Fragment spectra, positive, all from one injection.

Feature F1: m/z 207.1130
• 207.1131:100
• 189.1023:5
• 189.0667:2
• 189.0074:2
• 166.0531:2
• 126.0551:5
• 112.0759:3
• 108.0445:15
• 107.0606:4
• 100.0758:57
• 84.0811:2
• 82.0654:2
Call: Ion formula C11H15N2O2+; adduct and structure open. tR 0.4 min.
Peaks:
- 207.1131 precursor
- 189.1023 C11H13N2O+
- 126.0551 C6H8NO2+
- 112.0759 C6H10NO+
- 108.0445 C6H6NO+
- 107.0606 C6H7N2+
- 100.0758 C5H10NO+
- 84.0811 C5H10N+

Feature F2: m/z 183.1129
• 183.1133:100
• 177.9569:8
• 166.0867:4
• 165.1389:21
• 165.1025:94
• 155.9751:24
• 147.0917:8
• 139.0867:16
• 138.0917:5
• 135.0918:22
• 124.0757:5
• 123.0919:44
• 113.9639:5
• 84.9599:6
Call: Ion C9H15N2O2+, likely [M+H]+ of C9H14N2O2; structure open. tR 0.8 min.
Peaks:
- 183.1133 precursor
- 166.0867 C9H12NO2+
- 165.1025 C9H13N2O+
- 147.0917 C9H11N2+
- 139.0867 C7H11N2O+
- 138.0917 C8H12NO+
- 135.0918 C8H11N2+
- 124.0757 C7H10NO+
- 123.0919 C7H11N2+

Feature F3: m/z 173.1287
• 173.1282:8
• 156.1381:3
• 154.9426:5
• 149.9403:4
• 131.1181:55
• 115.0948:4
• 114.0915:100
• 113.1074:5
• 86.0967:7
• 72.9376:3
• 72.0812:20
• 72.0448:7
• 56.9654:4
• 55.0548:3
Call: [M+H]+, C8H16N2O2, CC(=O)NCCCCNC(C)=O, N-(4-acetamidobutyl)acetamide [level 2]. Belongs to Organic acids and derivatives / Carboxylic acids and derivatives. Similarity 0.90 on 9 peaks. tR 0.4 min.
Peaks:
- 173.1282 precursor
- 131.1181 C6H15N2O+
- 114.0915 C6H12NO+
- 113.1074 C6H13N2+
- 86.0967 C5H12N+
- 72.0812 C4H10N+
- 72.0448 C3H6NO+

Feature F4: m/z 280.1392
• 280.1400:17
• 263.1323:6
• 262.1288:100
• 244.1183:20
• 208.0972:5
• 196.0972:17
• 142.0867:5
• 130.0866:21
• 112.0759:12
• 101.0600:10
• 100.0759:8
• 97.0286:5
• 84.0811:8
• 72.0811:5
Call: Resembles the [M+H]+ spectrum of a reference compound (CC(CO)NC(C=O)C(O)C(O)C(O)CO, m/z 238.1285); the precursor differs by +C2H2O. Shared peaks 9, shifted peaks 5. So [M+H]+ of C11H21NO7. The formula is firmer than the structure. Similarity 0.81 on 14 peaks. tR 0.3 min.
Peaks:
- 280.1400 precursor
- 262.1288 C11H20NO6+
- 244.1183 C11H18NO5+
- 208.0972 C11H14NO3+
- 196.0972 C10H14NO3+
- 142.0867 C7H12NO2+
- 130.0866 C6H12NO2+
- 112.0759 C6H10NO+
- 100.0759 C5H10NO+
- 97.0286 C5H5O2+
- 84.0811 C5H10N+

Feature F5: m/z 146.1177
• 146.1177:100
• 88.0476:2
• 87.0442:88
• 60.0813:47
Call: Ion formula C7H16NO2+; adduct and structure open. tR 0.3 min.
Peaks:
- 146.1177 precursor
- 87.0442 C4H7O2+
- 60.0813 C3H10N+

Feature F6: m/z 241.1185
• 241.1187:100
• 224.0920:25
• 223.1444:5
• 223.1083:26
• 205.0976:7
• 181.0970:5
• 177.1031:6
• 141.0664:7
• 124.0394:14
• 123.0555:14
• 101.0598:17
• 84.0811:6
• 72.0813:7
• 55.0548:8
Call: Ion formula C11H17N2O4+; adduct and structure open. tR 0.5 min.
Peaks:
- 241.1187 precursor
- 224.0920 C11H14NO4+
- 223.1083 C11H15N2O3+
- 205.0976 C11H13N2O2+
- 181.0970 C9H13N2O2+
- 177.1031 C10H13N2O+
- 141.0664 C6H9N2O2+
- 124.0394 C6H6NO2+
- 123.0555 C6H7N2O+
- 101.0598 C5H9O2+
- 84.0811 C5H10N+
- 72.0813 C4H10N+
- 55.0548 C4H7+

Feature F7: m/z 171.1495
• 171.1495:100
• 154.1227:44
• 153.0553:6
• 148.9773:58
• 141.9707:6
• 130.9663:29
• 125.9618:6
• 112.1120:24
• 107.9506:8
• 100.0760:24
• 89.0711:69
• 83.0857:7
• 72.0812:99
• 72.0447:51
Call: Ion C9H19N2O+, likely [M+H]+ of C9H18N2O; structure open. tR 0.6 min.
Peaks:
- 171.1495 precursor
- 154.1227 C9H16NO+
- 112.1120 C7H14N+
- 100.0760 C5H10NO+
- 89.0711 C3H9N2O+
- 83.0857 C6H11+
- 72.0812 C4H10N+
- 72.0447 C3H6NO+

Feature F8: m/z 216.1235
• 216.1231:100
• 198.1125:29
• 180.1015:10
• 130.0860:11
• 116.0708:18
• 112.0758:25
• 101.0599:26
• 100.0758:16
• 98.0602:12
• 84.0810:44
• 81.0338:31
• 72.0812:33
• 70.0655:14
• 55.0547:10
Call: Ion formula C10H18NO4+; adduct and structure open. tR 0.3 min.
Peaks:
- 216.1231 precursor
- 198.1125 C10H16NO3+
- 180.1015 C10H14NO2+
- 130.0860 C6H12NO2+
- 116.0708 C5H10NO2+
- 112.0758 C6H10NO+
- 101.0599 C5H9O2+
- 100.0758 C5H10NO+
- 98.0602 C5H8NO+
- 84.0810 C5H10N+
- 81.0338 C5H5O+
- 72.0812 C4H10N+
- 70.0655 C4H8N+
- 55.0547 C4H7+

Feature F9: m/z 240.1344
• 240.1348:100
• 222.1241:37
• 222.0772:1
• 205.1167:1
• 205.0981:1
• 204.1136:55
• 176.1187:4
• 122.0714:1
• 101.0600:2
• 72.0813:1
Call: Ion C11H18N3O3+, likely [M+H]+ of C11H17N3O3; structure open. tR 0.6 min.
Peaks:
- 240.1348 precursor
- 222.1241 C11H16N3O2+
- 204.1136 C11H14N3O+
- 176.1187 C10H14N3+

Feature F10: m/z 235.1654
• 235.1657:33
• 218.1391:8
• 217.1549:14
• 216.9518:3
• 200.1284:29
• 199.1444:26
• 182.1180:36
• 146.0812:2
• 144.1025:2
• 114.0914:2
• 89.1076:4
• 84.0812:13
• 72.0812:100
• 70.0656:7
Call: Ion C10H23N2O4+, likely [M+H]+ of C10H22N2O4; structure open. Class: Organooxygen compounds. tR 0.2 min.
Possible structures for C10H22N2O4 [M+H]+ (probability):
- 6% CC(O)C(O)C(O)C(=O)CNCCCCN (in silico)
- 6% CC1OC(O)C(NCCCCN)C(O)C1O (in silico)
- 3% CC1OC(NCCCCN)C(O)C(O)C1O (in silico)
- 85% none of these
Peaks:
- 235.1657 precursor
- 218.1391 C10H20NO4+
- 217.1549 C10H21N2O3+
- 200.1284 C10H18NO3+
- 199.1444 C10H19N2O2+
- 182.1180 C10H16NO2+
- 89.1076 C4H13N2+
- 84.0812 C5H10N+
- 72.0812 C4H10N+
- 70.0656 C4H8N+

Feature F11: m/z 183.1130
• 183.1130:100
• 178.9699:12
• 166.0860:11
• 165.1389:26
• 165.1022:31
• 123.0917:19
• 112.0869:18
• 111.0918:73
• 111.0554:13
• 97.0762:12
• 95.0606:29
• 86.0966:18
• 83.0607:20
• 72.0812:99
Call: Ion formula C9H15N2O2+; adduct and structure open. tR 0.3 min.
Peaks:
- 183.1130 precursor
- 166.0860 C9H12NO2+
- 165.1022 C9H13N2O+
- 123.0917 C7H11N2+
- 111.0918 C6H11N2+
- 111.0554 C5H7N2O+
- 97.0762 C5H9N2+
- 95.0606 C5H7N2+
- 86.0966 C5H12N+
- 83.0607 C4H7N2+
- 72.0812 C4H10N+

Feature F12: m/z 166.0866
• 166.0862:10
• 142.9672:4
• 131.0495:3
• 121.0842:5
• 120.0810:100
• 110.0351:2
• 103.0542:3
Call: Ion formula C9H12NO2+; adduct and structure open. Class: Carboxylic acids and derivatives. tR 0.5 min.
Peaks:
- 166.0862 precursor
- 120.0810 C8H10N+

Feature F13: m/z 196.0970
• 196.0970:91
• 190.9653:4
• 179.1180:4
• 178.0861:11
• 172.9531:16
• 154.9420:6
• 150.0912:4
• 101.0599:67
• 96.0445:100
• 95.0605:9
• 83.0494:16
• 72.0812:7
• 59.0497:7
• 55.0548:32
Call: Ion formula C10H14NO3+; adduct and structure open. tR 0.4 min.
Peaks:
- 196.0970 precursor
- 178.0861 C10H12NO2+
- 101.0599 C5H9O2+
- 96.0445 C5H6NO+
- 83.0494 C5H7O+
- 72.0812 C4H10N+
- 59.0497 C3H7O+
- 55.0548 C4H7+

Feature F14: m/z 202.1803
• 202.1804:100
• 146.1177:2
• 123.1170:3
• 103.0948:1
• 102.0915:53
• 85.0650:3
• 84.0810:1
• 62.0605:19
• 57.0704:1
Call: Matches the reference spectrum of 4-Hydroxy-1-(2-hydroxyethyl)-2,2,6,6-tetramethylpiperidine. Formula C11H23NO2, ion [M+H]+, structure C1C(O)CC(C)(C)N(CCO)C1(C)C. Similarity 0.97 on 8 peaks. tR 0.3 min.
Peaks:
- 202.1804 precursor
- 146.1177 C7H16NO2+
- 123.1170 C9H15+
- 102.0915 C5H12NO+
- 85.0650 C5H9O+
- 84.0810 C5H10N+ tetrahydropyridinium (piperidine type)
- 62.0605 C2H8NO+

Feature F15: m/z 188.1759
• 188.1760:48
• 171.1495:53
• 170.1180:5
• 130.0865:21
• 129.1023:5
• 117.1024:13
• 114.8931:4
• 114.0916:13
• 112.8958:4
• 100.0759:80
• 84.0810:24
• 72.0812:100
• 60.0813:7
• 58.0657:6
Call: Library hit: N1-Acetylspermidine; C9H21N3O; [M+H]+; C(CCNC(C)=O)NCCCCN. Compound class: Carboximidic acids and derivatives. tR 0.3 min.
Peaks:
- 188.1760 precursor
- 171.1495 C9H19N2O+
- 117.1024 C5H13N2O+
- 114.0916 C6H12NO+
- 100.0759 C5H10NO+
- 84.0810 C5H10N+
- 72.0812 C4H10N+
- 60.0813 C3H10N+
- 58.0657 C3H8N+

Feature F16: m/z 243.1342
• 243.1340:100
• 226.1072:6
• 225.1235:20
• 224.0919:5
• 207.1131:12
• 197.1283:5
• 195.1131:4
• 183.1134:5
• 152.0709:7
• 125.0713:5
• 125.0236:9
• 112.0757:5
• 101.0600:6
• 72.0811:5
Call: Ion formula C11H19N2O4+; adduct and structure open. tR 0.4 min.
Peaks:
- 243.1340 precursor
- 226.1072 C11H16NO4+
- 225.1235 C11H17N2O3+
- 207.1131 C11H15N2O2+
- 197.1283 C10H17N2O2+
- 195.1131 C10H15N2O2+
- 183.1134 C9H15N2O2+
- 152.0709 C8H10NO2+
- 125.0713 C6H9N2O+
- 125.0236 C6H5O3+
- 112.0757 C6H10NO+
- 101.0600 C5H9O2+
- 72.0811 C4H10N+

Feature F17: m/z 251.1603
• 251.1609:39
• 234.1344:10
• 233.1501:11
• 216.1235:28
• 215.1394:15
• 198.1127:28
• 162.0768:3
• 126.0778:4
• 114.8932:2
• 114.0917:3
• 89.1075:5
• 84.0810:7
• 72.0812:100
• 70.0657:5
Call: Ion C10H23N2O5+, likely [M+H]+ of C10H22N2O5; structure open. Class: Organooxygen compounds. tR 0.3 min.
Possible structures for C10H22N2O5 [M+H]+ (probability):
- 5% NCCCCNCC(=O)C(O)C(O)C(O)CO (in silico)
- 4% NCCCCNC1C(O)OC(CO)C(O)C1O (in silico)
- 4% NCCCCNCC1(O)OC(CO)C(O)C1O (in silico)
- 3% NCCCCNC(C=O)C(O)C(O)C(O)CO (in silico)
- 84% none of these
Peaks:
- 251.1609 precursor
- 234.1344 C10H20NO5+
- 233.1501 C10H21N2O4+
- 216.1235 C10H18NO4+
- 215.1394 C10H19N2O3+
- 198.1127 C10H16NO3+
- 89.1075 C4H13N2+
- 84.0810 C5H10N+
- 72.0812 C4H10N+
- 70.0657 C4H8N+

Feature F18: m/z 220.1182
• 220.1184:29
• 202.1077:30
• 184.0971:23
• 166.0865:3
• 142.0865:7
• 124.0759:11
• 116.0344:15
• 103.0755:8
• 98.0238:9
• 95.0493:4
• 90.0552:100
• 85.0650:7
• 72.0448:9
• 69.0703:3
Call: Level 2: pantothenic acid | C9H17NO5 | [M+H]+ | CC(C)(CO)C(O)C(=O)NCCC(=O)O. Compound class: Organic oxygen compounds / Organooxygen compounds. tR 0.5 min.
Peaks:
- 220.1184 precursor
- 202.1077 C9H16NO4+
- 184.0971 C9H14NO3+
- 166.0865 C9H12NO2+
- 142.0865 C7H12NO2+
- 124.0759 C7H10NO+
- 116.0344 C4H6NO3+
- 103.0755 C5H11O2+
- 98.0238 C4H4NO2+
- 95.0493 C6H7O+
- 90.0552 C3H8NO2+
- 85.0650 C5H9O+
- 72.0448 C3H6NO+
- 69.0703 C5H9+

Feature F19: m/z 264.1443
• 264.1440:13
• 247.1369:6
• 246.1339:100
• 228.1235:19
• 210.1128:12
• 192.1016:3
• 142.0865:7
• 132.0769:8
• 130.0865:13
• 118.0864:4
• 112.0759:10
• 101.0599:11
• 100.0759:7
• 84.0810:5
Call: Level 3: related to the [M+H]+ ion of a known compound, CC(CO)NC(C=O)C(O)C(O)C(O)CO, with +C2H2 (+26.0157 Da). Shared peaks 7, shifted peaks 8. Formula C11H21NO6, [M+H]+. Likely change: C2H2 more (two carbons and a double bond). Treat the relationship as a lead only. tR 0.3 min.
Peaks:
- 264.1440 precursor
- 246.1339 C11H20NO5+
- 228.1235 C11H18NO4+
- 210.1128 C11H16NO3+
- 192.1016 C11H14NO2+
- 142.0865 C7H12NO2+
- 130.0865 C6H12NO2+
- 118.0864 C5H12NO2+
- 112.0759 C6H10NO+
- 100.0759 C5H10NO+
- 84.0810 C5H10N+

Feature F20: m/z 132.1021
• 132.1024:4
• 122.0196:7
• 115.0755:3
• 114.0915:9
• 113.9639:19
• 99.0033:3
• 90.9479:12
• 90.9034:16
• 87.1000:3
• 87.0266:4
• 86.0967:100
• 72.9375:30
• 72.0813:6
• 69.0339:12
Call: Ion C6H14NO2+, likely [M+H]+ of C6H13NO2; structure open. Class: Carboxylic acids and derivatives. tR 0.4 min.
Possible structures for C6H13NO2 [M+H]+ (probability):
- 14% Leucine, CC(C)CC(N)C(=O)O
- 12% Isoleucine, CCC(C)C(N)C(=O)O
- 5% Norleucine, CCCCC(N)C(=O)O
- 69% none of these
Peaks:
- 132.1024 precursor
- 114.0915 C6H12NO+
- 86.0967 C5H12N+
- 72.0813 C4H10N+
- 69.0339 C4H5O+

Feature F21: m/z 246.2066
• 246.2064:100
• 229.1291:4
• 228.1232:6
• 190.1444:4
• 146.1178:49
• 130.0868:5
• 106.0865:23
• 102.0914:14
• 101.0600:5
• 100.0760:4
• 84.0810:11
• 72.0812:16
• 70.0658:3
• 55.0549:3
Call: Ion formula C13H28NO3+; adduct and structure open. tR 0.5 min.
Possible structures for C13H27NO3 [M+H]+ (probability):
- 13% CC1(C)CC(O)CC(C)(C)N1CCOCCO (in silico)
- 4% CC(C)(O)CON1C(C)(C)CC(O)CC1(C)C
- 83% none of these
Peaks:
- 246.2064 precursor
- 190.1444 C9H20NO3+
- 146.1178 C7H16NO2+
- 130.0868 C6H12NO2+
- 106.0865 C4H12NO2+
- 102.0914 C5H12NO+
- 101.0600 C5H9O2+
- 100.0760 C5H10NO+
- 84.0810 C5H10N+
- 72.0812 C4H10N+
- 70.0658 C4H8N+
- 55.0549 C4H7+

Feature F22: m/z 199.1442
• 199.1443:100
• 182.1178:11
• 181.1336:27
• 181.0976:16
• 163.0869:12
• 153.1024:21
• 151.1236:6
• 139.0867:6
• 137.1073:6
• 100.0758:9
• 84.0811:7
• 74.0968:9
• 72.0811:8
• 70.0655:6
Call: Ion formula C10H19N2O2+; adduct and structure open. tR 0.4 min.
Peaks:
- 199.1443 precursor
- 182.1178 C10H16NO2+
- 181.1336 C10H17N2O+
- 153.1024 C8H13N2O+
- 151.1236 C9H15N2+
- 139.0867 C7H11N2O+
- 137.1073 C8H13N2+
- 100.0758 C5H10NO+
- 84.0811 C5H10N+
- 74.0968 C4H12N+
- 72.0811 C4H10N+
- 70.0655 C4H8N+

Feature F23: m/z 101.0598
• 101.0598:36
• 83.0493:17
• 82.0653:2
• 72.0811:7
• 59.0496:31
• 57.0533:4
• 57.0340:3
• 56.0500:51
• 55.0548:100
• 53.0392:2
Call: Ion C5H9O2+, likely [M+H]+ of C5H8O2; structure open. tR 0.3 min.
Possible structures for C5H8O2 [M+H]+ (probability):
- 22% 5-valerolactone, O=C1CCCCO1
- 5% Gamma-Valerolactone, CC1CCC(=O)O1
- 73% none of these
Peaks:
- 101.0598 precursor
- 83.0493 C5H7O+
- 59.0496 C3H7O+
- 55.0548 C4H7+

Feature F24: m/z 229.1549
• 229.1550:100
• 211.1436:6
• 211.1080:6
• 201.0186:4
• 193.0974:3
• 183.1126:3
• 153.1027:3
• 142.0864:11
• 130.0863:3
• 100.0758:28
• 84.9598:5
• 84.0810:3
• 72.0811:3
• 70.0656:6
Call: Ion formula C11H21N2O3+; adduct and structure open. tR 0.4 min.
Peaks:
- 229.1550 precursor
- 211.1436 C11H19N2O2+
- 183.1126 C9H15N2O2+
- 153.1027 C8H13N2O+
- 142.0864 C7H12NO2+
- 130.0863 C6H12NO2+
- 100.0758 C5H10NO+
- 84.0810 C5H10N+
- 72.0811 C4H10N+
- 70.0656 C4H8N+

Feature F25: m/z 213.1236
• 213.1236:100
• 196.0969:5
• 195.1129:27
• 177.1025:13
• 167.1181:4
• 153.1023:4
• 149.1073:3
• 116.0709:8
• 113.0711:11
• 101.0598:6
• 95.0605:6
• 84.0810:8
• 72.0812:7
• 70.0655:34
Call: Ion formula C10H17N2O3+; adduct and structure open. Class: Carboxylic acids and derivatives. tR 0.4 min.
Peaks:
- 213.1236 precursor
- 196.0969 C10H14NO3+
- 195.1129 C10H15N2O2+
- 177.1025 C10H13N2O+
- 167.1181 C9H15N2O+
- 153.1023 C8H13N2O+
- 149.1073 C9H13N2+
- 116.0709 C5H10NO2+
- 113.0711 C5H9N2O+
- 101.0598 C5H9O2+
- 95.0605 C5H7N2+
- 84.0810 C5H10N+
- 72.0812 C4H10N+
- 70.0655 C4H8N+

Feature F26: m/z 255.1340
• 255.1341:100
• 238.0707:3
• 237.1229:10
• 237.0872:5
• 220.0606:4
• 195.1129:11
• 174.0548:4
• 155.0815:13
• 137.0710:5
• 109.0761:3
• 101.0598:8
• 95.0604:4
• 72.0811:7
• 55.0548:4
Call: Ion formula C12H19N2O4+; adduct and structure open. tR 0.4 min.
Peaks:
- 255.1341 precursor
- 237.1229 C12H17N2O3+
- 195.1129 C10H15N2O2+
- 174.0548 C10H8NO2+
- 155.0815 C7H11N2O2+
- 137.0710 C7H9N2O+
- 109.0761 C6H9N2+
- 101.0598 C5H9O2+
- 95.0604 C5H7N2+
- 72.0811 C4H10N+
- 55.0548 C4H7+

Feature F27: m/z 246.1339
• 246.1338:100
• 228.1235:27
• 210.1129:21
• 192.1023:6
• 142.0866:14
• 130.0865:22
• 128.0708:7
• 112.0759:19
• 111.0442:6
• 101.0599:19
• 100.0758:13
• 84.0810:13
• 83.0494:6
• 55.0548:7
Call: Ion formula C11H20NO5+; adduct and structure open. tR 0.3 min.
Peaks:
- 246.1338 precursor
- 228.1235 C11H18NO4+
- 210.1129 C11H16NO3+
- 192.1023 C11H14NO2+
- 142.0866 C7H12NO2+
- 130.0865 C6H12NO2+
- 128.0708 C6H10NO2+
- 112.0759 C6H10NO+
- 111.0442 C6H7O2+
- 101.0599 C5H9O2+
- 100.0758 C5H10NO+
- 84.0810 C5H10N+
- 83.0494 C5H7O+
- 55.0548 C4H7+

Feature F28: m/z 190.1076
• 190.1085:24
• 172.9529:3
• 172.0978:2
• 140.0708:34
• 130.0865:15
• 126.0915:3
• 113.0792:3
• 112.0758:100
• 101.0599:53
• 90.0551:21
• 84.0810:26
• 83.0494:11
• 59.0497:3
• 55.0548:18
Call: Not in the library, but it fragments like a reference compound (CC(NCCCC(=O)O)C(=O)O) offset by +14.0157 = +CH2. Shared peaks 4, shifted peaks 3. That gives C8H15NO4 ([M+H]+). Reads as one more CH2 (methylated form or homolog). The formula is firmer than the structure. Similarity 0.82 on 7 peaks. tR 0.3 min.
Peaks:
- 190.1085 precursor
- 172.0978 C8H14NO3+
- 140.0708 C7H10NO2+
- 130.0865 C6H12NO2+
- 126.0915 C7H12NO+
- 112.0758 C6H10NO+
- 101.0599 C5H9O2+
- 90.0551 C3H8NO2+
- 84.0810 C5H10N+
- 83.0494 C5H7O+

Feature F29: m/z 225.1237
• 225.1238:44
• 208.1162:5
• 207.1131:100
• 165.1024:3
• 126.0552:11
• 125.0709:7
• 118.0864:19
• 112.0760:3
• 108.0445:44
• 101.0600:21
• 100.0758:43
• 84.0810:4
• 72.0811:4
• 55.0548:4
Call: Ion formula C11H17N2O3+; adduct and structure open. tR 0.4 min.
Peaks:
- 225.1238 precursor
- 207.1131 C11H15N2O2+
- 126.0552 C6H8NO2+
- 125.0709 C6H9N2O+
- 118.0864 C5H12NO2+
- 108.0445 C6H6NO+
- 101.0600 C5H9O2+
- 100.0758 C5H10NO+
- 84.0810 C5H10N+
- 72.0811 C4H10N+
- 55.0548 C4H7+

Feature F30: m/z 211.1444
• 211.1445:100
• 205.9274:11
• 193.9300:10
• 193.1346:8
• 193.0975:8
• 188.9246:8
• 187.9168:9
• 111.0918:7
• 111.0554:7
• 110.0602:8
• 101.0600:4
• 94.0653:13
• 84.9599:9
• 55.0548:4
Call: Ion formula C11H19N2O2+; adduct and structure open. tR 0.6 min.
Peaks:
- 211.1445 precursor
- 193.1346 C11H17N2O+
- 111.0918 C6H11N2+
- 111.0554 C5H7N2O+
- 110.0602 C6H8NO+
- 101.0600 C5H9O2+
- 94.0653 C6H8N+
- 55.0548 C4H7+

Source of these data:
Organism or sample type: Homo sapiens
MS platform: Q Exactive
Extract: 80% methanol
Time: waking
Material: saliva
Title: SEED - Saliva Dataset
